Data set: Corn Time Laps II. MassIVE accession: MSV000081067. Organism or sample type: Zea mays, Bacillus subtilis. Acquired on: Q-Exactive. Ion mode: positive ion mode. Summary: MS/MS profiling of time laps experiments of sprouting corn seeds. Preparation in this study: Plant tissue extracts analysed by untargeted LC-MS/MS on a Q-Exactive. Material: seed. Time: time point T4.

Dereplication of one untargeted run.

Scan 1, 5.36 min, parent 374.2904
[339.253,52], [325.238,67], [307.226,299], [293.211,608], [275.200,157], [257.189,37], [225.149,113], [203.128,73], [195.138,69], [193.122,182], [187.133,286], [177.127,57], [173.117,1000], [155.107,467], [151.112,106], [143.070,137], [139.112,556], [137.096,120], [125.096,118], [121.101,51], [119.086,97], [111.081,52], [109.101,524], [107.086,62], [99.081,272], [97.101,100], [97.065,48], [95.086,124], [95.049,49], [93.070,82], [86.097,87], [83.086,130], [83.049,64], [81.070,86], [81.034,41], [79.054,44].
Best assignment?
Likely formula C20H36O5 ([M+NH4]+, ion C20H40NO5+). Class: Fatty Acyls.
Fragment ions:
  m/z 79.054 C6H7+
  m/z 81.034 C5H5O+
  m/z 81.070 C6H9+
  m/z 83.049 C5H7O+
  m/z 83.086 C6H11+
  m/z 93.070 C7H9+
  m/z 95.049 C6H7O+
  m/z 95.086 C7H11+
  m/z 97.065 C6H9O+
  m/z 97.101 C7H13+
  m/z 99.081 C6H11O+
  m/z 107.086 C8H11+
  m/z 109.101 C8H13+
  m/z 111.081 C7H11O+
  m/z 119.086 C9H11+
  m/z 121.101 C9H13+
  m/z 125.096 C8H13O+
  m/z 137.096 C9H13O+
  m/z 139.112 C9H15O+
  m/z 143.070 C7H11O3+
  m/z 151.112 C10H15O+
  m/z 155.107 C9H15O2+
  m/z 173.117 C9H17O3+
  m/z 177.127 C12H17O+
  m/z 187.133 C10H19O3+
  m/z 193.122 C12H17O2+
  m/z 195.138 C12H19O2+
  m/z 203.128 C10H19O4+
  m/z 275.200 C18H27O2+ loss of C2H13NO3
  m/z 293.211 C18H29O3+ loss of C2H11NO2
  m/z 307.226 C19H31O3+ loss of CH9NO2
  m/z 325.238 C19H33O4+ loss of CH7NO
  m/z 339.253 C20H35O4+ loss of H2O + NH3

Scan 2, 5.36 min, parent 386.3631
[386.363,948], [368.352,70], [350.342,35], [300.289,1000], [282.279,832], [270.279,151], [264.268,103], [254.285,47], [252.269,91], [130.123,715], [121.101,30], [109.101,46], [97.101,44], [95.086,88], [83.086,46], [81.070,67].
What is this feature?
Likely formula C23H47NO3 ([M+H]+, ion C23H48NO3+).
Fragment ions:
  m/z 81.070 C6H9+
  m/z 83.086 C6H11+
  m/z 95.086 C7H11+
  m/z 97.101 C7H13+
  m/z 109.101 C8H13+
  m/z 130.123 C7H16NO+
  m/z 252.269 C17H34N+
  m/z 254.285 C17H36N+
  m/z 270.279 C17H36NO+
  m/z 282.279 C18H36NO+
  m/z 300.289 C18H38NO2+ loss of C5H10O
  m/z 368.352 C23H46NO2+ loss of H2O
  m/z 386.363 C23H48NO3+ (precursor)

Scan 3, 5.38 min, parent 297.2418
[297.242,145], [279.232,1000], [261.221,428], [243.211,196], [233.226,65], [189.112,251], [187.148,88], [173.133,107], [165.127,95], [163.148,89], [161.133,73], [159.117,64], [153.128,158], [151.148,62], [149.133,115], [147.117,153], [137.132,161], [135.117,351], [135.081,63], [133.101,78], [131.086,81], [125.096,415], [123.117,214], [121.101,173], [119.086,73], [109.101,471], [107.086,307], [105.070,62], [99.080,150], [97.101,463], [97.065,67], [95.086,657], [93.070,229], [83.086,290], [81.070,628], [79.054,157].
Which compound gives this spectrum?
Ion formula C18H33O3+; adduct and structure open.
Fragment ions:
  m/z 79.054 C6H7+
  m/z 81.070 C6H9+
  m/z 83.086 C6H11+
  m/z 93.070 C7H9+
  m/z 95.086 C7H11+
  m/z 97.065 C6H9O+
  m/z 97.101 C7H13+
  m/z 99.080 C6H11O+
  m/z 105.070 C8H9+
  m/z 107.086 C8H11+
  m/z 109.101 C8H13+
  m/z 119.086 C9H11+
  m/z 121.101 C9H13+
  m/z 123.117 C9H15+
  m/z 125.096 C8H13O+
  m/z 131.086 C10H11+
  m/z 133.101 C10H13+
  m/z 135.081 C9H11O+
  m/z 135.117 C10H15+
  m/z 137.132 C10H17+
  m/z 147.117 C11H15+
  m/z 149.133 C11H17+
  m/z 151.148 C11H19+
  m/z 153.128 C10H17O+
  m/z 159.117 C12H15+
  m/z 161.133 C12H17+
  m/z 163.148 C12H19+
  m/z 165.127 C11H17O+
  m/z 233.226 C17H29+ loss of CH2O2 + H2O
  m/z 243.211 C18H27+ loss of 3 H2O
  m/z 261.221 C18H29O+ loss of 2 H2O
  m/z 279.232 C18H31O2+ loss of H2O
  m/z 297.242 C18H33O3+ (precursor)

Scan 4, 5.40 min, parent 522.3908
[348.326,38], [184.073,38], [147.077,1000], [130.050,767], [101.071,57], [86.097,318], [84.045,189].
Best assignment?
Likely formula C29H51N3O5 ([M+H]+, ion C29H52N3O5+).
Fragment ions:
  m/z 84.045 C4H6NO+
  m/z 86.097 C5H12N+
  m/z 101.071 C4H9N2O+
  m/z 130.050 C5H8NO3+
  m/z 147.077 C5H11N2O3+

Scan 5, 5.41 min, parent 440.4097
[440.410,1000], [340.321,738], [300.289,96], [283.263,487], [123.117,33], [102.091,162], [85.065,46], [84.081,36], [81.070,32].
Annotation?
Likely formula C27H53NO3 ([M+H]+, ion C27H54NO3+). Class: Fatty Acyls.
Structure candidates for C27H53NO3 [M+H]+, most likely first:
  CCCCCCCCCCCCCCCC(=O)OCCN1C(C)(C)CC(O)CC1(C)C (in silico): 0.20
  none of these: 0.80
Fragment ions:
  m/z 81.070 C6H9+
  m/z 84.081 C5H10N+
  m/z 85.065 C5H9O+
  m/z 102.091 C5H12NO+
  m/z 123.117 C9H15+
  m/z 283.263 C18H35O2+
  m/z 300.289 C18H38NO2+
  m/z 340.321 C21H42NO2+
  m/z 440.410 C27H54NO3+ (precursor)

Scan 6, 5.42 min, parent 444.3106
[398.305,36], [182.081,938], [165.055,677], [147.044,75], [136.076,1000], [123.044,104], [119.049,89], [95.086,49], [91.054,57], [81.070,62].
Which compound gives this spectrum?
Lipid FA 18:2 amide of tyrosine (C27H41NO4, [M+H]+), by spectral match. Double-bond position and branching are not determined.
Fragment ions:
  m/z 81.070 C6H9+
  m/z 91.054 C7H7+
  m/z 95.086 C7H11+
  m/z 119.049 C8H7O+
  m/z 123.044 C7H7O2+
  m/z 136.076 C8H10NO+
  m/z 147.044 C9H7O2+
  m/z 165.055 C9H9O3+
  m/z 182.081 C9H12NO3+

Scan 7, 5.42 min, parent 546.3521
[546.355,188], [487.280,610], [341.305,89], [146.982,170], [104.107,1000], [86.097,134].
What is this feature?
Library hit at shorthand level: LPC 18:0 | C26H54NO7P | [M+Na]+. Branching and the place of the chain on the backbone are not determined.
Fragment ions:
  m/z 86.097 C5H12N+
  m/z 104.107 C5H14NO+
  m/z 146.982 C2H5NaO4P+
  m/z 341.305 C21H41O3+
  m/z 487.280 C23H45NaO7P+ loss of C3H9N
  m/z 546.355 C26H54NNaO7P+ (precursor)

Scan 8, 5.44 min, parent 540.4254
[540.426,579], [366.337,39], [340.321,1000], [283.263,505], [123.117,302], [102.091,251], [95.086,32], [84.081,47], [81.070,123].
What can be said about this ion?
Ion formula C31H58NO6+; adduct and structure open.
Fragment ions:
  m/z 81.070 C6H9+
  m/z 84.081 C5H10N+
  m/z 102.091 C5H12NO+
  m/z 123.117 C9H15+
  m/z 283.263 C18H35O2+
  m/z 340.321 C21H42NO2+
  m/z 540.426 C31H58NO6+ (precursor)

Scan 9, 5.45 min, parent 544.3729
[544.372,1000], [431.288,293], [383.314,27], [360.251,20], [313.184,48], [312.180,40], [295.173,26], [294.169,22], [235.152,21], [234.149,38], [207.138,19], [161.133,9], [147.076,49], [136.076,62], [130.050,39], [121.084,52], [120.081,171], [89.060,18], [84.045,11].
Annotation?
Likely formula C29H51N3O5 ([M+Na]+, ion C29H51N3NaO5+).
Fragment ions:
  m/z 120.081 C8H10N+
  m/z 130.050 C5H8NO3+
  m/z 136.076 C8H10NO+
  m/z 147.076 C5H11N2O3+
  m/z 207.138 C13H19O2+
  m/z 234.149 C14H20NO2+
  m/z 312.180 C16H26NO5+
  m/z 544.372 C29H51N3NaO5+ (precursor)

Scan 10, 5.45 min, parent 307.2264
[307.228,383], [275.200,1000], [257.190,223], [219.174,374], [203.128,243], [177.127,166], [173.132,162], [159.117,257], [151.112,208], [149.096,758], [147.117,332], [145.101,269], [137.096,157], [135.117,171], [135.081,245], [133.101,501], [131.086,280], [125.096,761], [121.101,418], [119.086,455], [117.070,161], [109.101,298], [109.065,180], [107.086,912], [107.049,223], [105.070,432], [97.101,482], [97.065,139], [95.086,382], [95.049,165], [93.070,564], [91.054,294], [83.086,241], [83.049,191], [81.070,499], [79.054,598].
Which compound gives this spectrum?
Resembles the [M+H-2H2O]+ spectrum of FA 18:2;O3 (m/z 293.2111); the precursor differs by +CH2. Ion formula C19H31O3+. Suggests one more CH2 (methylated form or homolog). The formula is firmer than the structure.
Fragment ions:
  m/z 79.054 C6H7+
  m/z 81.070 C6H9+
  m/z 83.086 C6H11+
  m/z 91.054 C7H7+
  m/z 93.070 C7H9+
  m/z 95.049 C6H7O+
  m/z 95.086 C7H11+
  m/z 97.065 C6H9O+
  m/z 97.101 C7H13+
  m/z 105.070 C8H9+
  m/z 107.049 C7H7O+
  m/z 107.086 C8H11+
  m/z 109.065 C7H9O+
  m/z 109.101 C8H13+
  m/z 117.070 C9H9+
  m/z 119.086 C9H11+
  m/z 121.101 C9H13+
  m/z 125.096 C8H13O+
  m/z 131.086 C10H11+
  m/z 133.101 C10H13+
  m/z 135.081 C9H11O+
  m/z 135.117 C10H15+
  m/z 137.096 C9H13O+
  m/z 145.101 C11H13+
  m/z 147.117 C11H15+
  m/z 149.096 C10H13O+
  m/z 151.112 C10H15O+
  m/z 159.117 C12H15+
  m/z 173.132 C13H17+
  m/z 177.127 C12H17O+
  m/z 257.190 C18H25O+ loss of CH6O2
  m/z 275.200 C18H27O2+ loss of CH4O
  m/z 307.228 C19H31O3+ (precursor)

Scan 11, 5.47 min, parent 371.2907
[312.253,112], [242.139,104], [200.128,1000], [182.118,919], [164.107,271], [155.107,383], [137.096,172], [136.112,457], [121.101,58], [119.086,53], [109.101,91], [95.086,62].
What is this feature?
Ion formula C20H39N2O4+; adduct and structure open. Class: Fatty Acyls.
Fragment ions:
  m/z 95.086 C7H11+
  m/z 109.101 C8H13+
  m/z 119.086 C9H11+
  m/z 121.101 C9H13+
  m/z 136.112 C9H14N+
  m/z 137.096 C9H13O+
  m/z 155.107 C9H15O2+
  m/z 164.107 C10H14NO+
  m/z 182.118 C10H16NO2+
  m/z 200.128 C10H18NO3+
  m/z 242.139 C12H20NO4+
  m/z 312.253 C18H34NO3+ loss of C2H5NO

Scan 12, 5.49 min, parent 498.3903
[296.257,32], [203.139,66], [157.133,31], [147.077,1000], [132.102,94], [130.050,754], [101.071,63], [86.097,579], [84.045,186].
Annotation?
Likely formula C27H51N3O5 ([M+H]+, ion C27H52N3O5+). Class: Carboxylic acids and derivatives.
Fragment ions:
  m/z 84.045 C4H6NO+
  m/z 86.097 C5H12N+
  m/z 101.071 C4H9N2O+
  m/z 130.050 C5H8NO3+
  m/z 132.102 C6H14NO2+
  m/z 147.077 C5H11N2O3+
  m/z 203.139 C9H19N2O3+

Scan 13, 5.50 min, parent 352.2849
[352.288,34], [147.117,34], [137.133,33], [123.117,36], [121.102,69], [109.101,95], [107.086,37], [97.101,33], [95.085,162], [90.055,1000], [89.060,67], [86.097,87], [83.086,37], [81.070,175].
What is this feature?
C21H37NO3, [M+H]+: FA 18:2 amide of alanine or an isomer (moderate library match).
Fragment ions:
  m/z 81.070 C6H9+
  m/z 83.086 C6H11+
  m/z 86.097 C5H12N+
  m/z 90.055 C3H8NO2+
  m/z 95.085 C7H11+
  m/z 97.101 C7H13+
  m/z 107.086 C8H11+
  m/z 109.101 C8H13+
  m/z 121.102 C9H13+
  m/z 123.117 C9H15+
  m/z 137.133 C10H17+
  m/z 147.117 C11H15+
  m/z 352.288 C21H38NO3+ (precursor)

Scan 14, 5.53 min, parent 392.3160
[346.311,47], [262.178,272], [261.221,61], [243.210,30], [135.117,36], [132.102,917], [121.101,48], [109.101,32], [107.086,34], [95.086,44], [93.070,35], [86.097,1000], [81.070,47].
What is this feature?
Likely formula C24H41NO3 ([M+H]+, ion C24H42NO3+).
Fragment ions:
  m/z 81.070 C6H9+
  m/z 86.097 C5H12N+
  m/z 95.086 C7H11+
  m/z 121.101 C9H13+
  m/z 132.102 C6H14NO2+
  m/z 261.221 C18H29O+
  m/z 346.311 C23H40NO+ loss of CH2O2

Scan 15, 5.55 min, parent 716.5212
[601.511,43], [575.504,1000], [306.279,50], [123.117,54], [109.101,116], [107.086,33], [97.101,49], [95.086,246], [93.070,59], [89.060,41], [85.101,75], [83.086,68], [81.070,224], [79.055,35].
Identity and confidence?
Fragments are those of a phosphatidylethanolamine. Mass fits PE 34:2, C39H74NO8P, as [M+H]+. Only the total of carbons and double bonds is known.
Fragment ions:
  m/z 81.070 C6H9+
  m/z 83.086 C6H11+
  m/z 85.101 C6H13+
  m/z 93.070 C7H9+
  m/z 95.086 C7H11+
  m/z 97.101 C7H13+
  m/z 109.101 C8H13+
  m/z 123.117 C9H15+
  m/z 306.279 C20H36NO+
  m/z 575.504 C37H67O4+

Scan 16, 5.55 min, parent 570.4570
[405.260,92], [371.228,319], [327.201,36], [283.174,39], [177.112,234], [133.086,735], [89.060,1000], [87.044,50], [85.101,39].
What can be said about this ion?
Likely formula C29H60O9 ([M+NH4]+, ion C29H64NO9+).
Structure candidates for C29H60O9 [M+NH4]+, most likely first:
  CCCCCCCCCCCC(C)OCCOCCOCCOCCOCCOCCOCCOCCO: 0.26
  CCCCCCCCCCCCCOCCOCCOCCOCCOCCOCCOCCOCCO: 0.14
  CCCCCCCCCCC(CC)OCCOCCOCCOCCOCCOCCOCCOCCO (in silico): 0.04
  CCCCCCC(CCCCCC)OCCOCCOCCOCCOCCOCCOCCOCCO (in silico): 0.03
  none of these: 0.53
Fragment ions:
  m/z 87.044 C4H7O2+
  m/z 89.060 C4H9O2+
  m/z 133.086 C6H13O3+
  m/z 177.112 C8H17O4+
  m/z 371.228 C16H35O9+

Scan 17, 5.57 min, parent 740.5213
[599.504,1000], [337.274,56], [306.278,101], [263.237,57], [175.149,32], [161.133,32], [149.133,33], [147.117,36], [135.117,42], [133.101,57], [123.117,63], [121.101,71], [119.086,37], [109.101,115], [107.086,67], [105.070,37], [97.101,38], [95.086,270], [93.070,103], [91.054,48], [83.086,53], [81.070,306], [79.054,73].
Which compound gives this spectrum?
phosphatidylethanolamine; PE 36:4; C41H74NO8P; [M+H]+. Only the total of carbons and double bonds is known.
Fragment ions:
  m/z 79.054 C6H7+
  m/z 81.070 C6H9+
  m/z 83.086 C6H11+
  m/z 91.054 C7H7+
  m/z 93.070 C7H9+
  m/z 95.086 C7H11+
  m/z 107.086 C8H11+
  m/z 109.101 C8H13+
  m/z 121.101 C9H13+
  m/z 123.117 C9H15+
  m/z 133.101 C10H13+
  m/z 135.117 C10H15+
  m/z 263.237 C18H31O+
  m/z 306.278 C20H36NO+
  m/z 337.274 C21H37O3+
  m/z 599.504 C39H67O4+

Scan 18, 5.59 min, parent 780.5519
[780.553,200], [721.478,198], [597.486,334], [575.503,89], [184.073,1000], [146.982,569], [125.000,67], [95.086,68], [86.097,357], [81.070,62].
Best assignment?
Ion formula C42H80NNaO8P+; adduct and structure open. Class: Glycerophospholipids.
Fragment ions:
  m/z 81.070 C6H9+
  m/z 86.097 C5H12N+
  m/z 95.086 C7H11+
  m/z 146.982 C2H5NaO4P+
  m/z 721.478 C39H71NaO8P+ loss of C3H9N
  m/z 780.553 C42H80NNaO8P+ (precursor)
